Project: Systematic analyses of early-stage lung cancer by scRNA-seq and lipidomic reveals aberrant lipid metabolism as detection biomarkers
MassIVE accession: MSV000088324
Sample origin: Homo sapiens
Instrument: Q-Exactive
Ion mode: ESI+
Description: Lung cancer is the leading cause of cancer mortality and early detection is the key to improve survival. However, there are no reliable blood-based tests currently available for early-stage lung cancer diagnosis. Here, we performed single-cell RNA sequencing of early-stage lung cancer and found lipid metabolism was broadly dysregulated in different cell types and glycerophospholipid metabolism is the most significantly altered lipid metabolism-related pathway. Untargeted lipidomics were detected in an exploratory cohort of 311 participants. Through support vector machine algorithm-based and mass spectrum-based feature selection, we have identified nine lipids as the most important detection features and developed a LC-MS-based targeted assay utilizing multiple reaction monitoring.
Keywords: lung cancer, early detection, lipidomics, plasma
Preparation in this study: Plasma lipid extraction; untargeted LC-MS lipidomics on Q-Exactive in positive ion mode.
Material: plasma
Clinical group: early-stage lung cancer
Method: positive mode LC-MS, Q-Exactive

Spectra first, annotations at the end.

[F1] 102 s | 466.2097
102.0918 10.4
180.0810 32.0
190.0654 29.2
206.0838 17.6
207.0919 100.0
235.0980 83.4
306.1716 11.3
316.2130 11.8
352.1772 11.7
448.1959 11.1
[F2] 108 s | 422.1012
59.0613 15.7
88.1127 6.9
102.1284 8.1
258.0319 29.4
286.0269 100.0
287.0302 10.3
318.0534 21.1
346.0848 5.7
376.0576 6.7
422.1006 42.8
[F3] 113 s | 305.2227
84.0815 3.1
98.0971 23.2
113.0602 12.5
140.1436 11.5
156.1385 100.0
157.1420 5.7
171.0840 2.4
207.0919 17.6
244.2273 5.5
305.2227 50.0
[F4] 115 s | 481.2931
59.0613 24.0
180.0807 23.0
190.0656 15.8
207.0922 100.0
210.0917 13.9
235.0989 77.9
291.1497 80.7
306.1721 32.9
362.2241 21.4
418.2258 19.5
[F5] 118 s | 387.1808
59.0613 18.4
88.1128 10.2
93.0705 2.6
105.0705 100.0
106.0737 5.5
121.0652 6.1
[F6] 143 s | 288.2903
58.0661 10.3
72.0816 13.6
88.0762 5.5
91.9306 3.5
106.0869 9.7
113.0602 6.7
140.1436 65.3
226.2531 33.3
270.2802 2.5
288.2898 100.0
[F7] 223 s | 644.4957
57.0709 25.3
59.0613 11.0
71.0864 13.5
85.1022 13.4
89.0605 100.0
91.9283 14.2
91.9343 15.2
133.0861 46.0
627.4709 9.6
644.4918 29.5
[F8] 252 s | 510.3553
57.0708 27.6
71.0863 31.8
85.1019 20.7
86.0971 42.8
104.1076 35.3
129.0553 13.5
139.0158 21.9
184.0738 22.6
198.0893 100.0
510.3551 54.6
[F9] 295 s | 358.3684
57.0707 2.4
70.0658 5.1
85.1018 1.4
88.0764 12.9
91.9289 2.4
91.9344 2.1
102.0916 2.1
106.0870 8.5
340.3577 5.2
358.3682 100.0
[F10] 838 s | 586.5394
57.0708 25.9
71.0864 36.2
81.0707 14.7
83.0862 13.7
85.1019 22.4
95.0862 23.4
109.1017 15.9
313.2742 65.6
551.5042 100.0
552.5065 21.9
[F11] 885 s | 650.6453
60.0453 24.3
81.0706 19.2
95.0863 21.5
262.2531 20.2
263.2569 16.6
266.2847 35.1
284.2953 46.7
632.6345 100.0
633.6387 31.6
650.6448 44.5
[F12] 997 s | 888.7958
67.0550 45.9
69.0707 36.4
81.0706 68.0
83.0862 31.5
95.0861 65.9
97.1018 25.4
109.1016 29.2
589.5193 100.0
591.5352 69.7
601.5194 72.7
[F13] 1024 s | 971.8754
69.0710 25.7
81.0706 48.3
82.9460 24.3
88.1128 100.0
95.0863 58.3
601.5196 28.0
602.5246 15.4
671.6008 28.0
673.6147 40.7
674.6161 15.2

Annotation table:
F1 (466.2097): C24H28N5O5+; most likely C24H27N5O5 as [M+H]+. No structure assigned. Class: Carboxylic acids and derivatives.
Candidates for C24H27N5O5 [M+H]+, with the chance of each: CC(C)C(C(=O)O)N(Cc1ccc(-c2ccccc2-c2nn[nH]n2)cc1)C(=O)CCCC(=O)O (in silico), p=22%; none of these, p=78%
F2 (422.1012): [M+H]+ of C20H20ClNO7: O-Des[2-aminoethyl]-O-carboxymethyl dehydroamlodipine, CCOC(=O)c1c(COCC(=O)O)nc(C)c(C(=O)OC)c1-c1ccccc1Cl. Class: Benzene and substituted derivatives.
Candidates for C20H20ClNO7 [M+H]+, with the chance of each: O-Des[2-aminoethyl]-O-carboxymethyl dehydroamlodipine, CCOC(=O)c1c(COCC(=O)O)nc(C)c(C(=O)OC)c1-c1ccccc1Cl, p=92%; none of these, p=8%
F3 (305.2227): Assigned ions: 156.1385 C9H18NO+, 140.1436 C9H18N+, 113.0602 C6H9O2+, 98.0971 C6H12N+. C18H29N2O2+; most likely C18H28N2O2 as [M+H]+. No structure assigned. (p = 0.92)
F4 (481.2931): C26H37N6O3+; most likely C26H33N5O3 as [M+NH4]+. No structure assigned. Class: Carboxylic acids and derivatives.
Candidates for C26H33N5O3 [M+NH4]+, with the chance of each: CCCCC(=O)N(Cc1ccc(-c2ccccc2-c2nn[nH]n2)cc1)C(C(=O)OCC)C(C)C, p=48%; CCCCC(=O)N(Cc1ccc(-c2ccccc2-c2nn[nH]n2)cc1)C(CCC)C(=O)OCC, p=3%; none of these, p=49%
F5 (387.1808): Assigned ions: 121.0652 C8H9O+, 105.0705 C8H9+. C22H27O6+; most likely C22H26O6 as [M+H]+. No structure assigned. (p = 0.90).
Candidates for C22H26O6 [M+H]+, with the chance of each: Cc1ccc(C2OC3COC(c4ccc(C)cc4)OC3C(C(O)CO)O2)cc1, p=51%; Cc1ccc(C2OCC(C3OC(c4ccc(C)cc4)OC3C(O)CO)O2)cc1, p=5%; Cc1ccc(C2OCC(C(O)C(O)C3COC(c4ccc(C)cc4)O3)O2)cc1, p=4%; none of these, p=40%
F6 (288.2903): Ion formula C17H38NO2+; adduct and structure open.
F7 (644.4957): C32H70NO11+; most likely C32H66O11 as [M+NH4]+. No structure assigned. Class: Organooxygen compounds. (p = 0.94).
Candidates for C32H66O11 [M+NH4]+, with the chance of each: CCCCCCCCCCCCOCCOCCOCCOCCOCCOCCOCCOCCOCCOCCO, p=53%; none of these, p=47%
F8 (510.3553): Main product ions: 198.0893 C6H17NO4P+, 104.1076 C5H14NO+, 86.0971 C5H12N+. Ion formula probably C25H53NO7P+. (p = 0.58).
Candidates for C25H53NO7P [M]+, with the chance of each: CCCCCCCCCCCCCCCC(=O)OCC(O)COP(=O)(OC)OCC[N+](C)(C)C, p=33%; none of these, p=67%
F9 (358.3684): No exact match. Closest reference: Lauryldiethanolamine, CCCCCCCCCCCCN(CCO)CCO ([M+H]+ 274.2741), shifted by +84.0939 (+C6H12). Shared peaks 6, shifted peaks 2. Formula C22H47NO2, [M+H]+. The scaffold is a hypothesis.
F10 (586.5394): Peaks explained: 551.5042 C35H67O4+, 313.2742 C19H37O3+. Ion formula C35H72NO5+; adduct and structure open. Class: Glycerolipids. (p = 1.00)
F11 (650.6453): Ion formula C42H84NO3+; adduct and structure open. Class: Sphingolipids.
F12 (888.7958): Peaks explained: 601.5194 C39H69O4+, 591.5352 C38H71O4+, 589.5193 C38H69O4+. C56H106NO6+; most likely C56H102O6 as [M+NH4]+. No structure assigned. Class: Glycerolipids. (p = 1.00)
F13 (971.8754): Ion formula C61H115N2O6+; adduct and structure open. Another ion of the same compound would help confirm this. (p = 0.94)
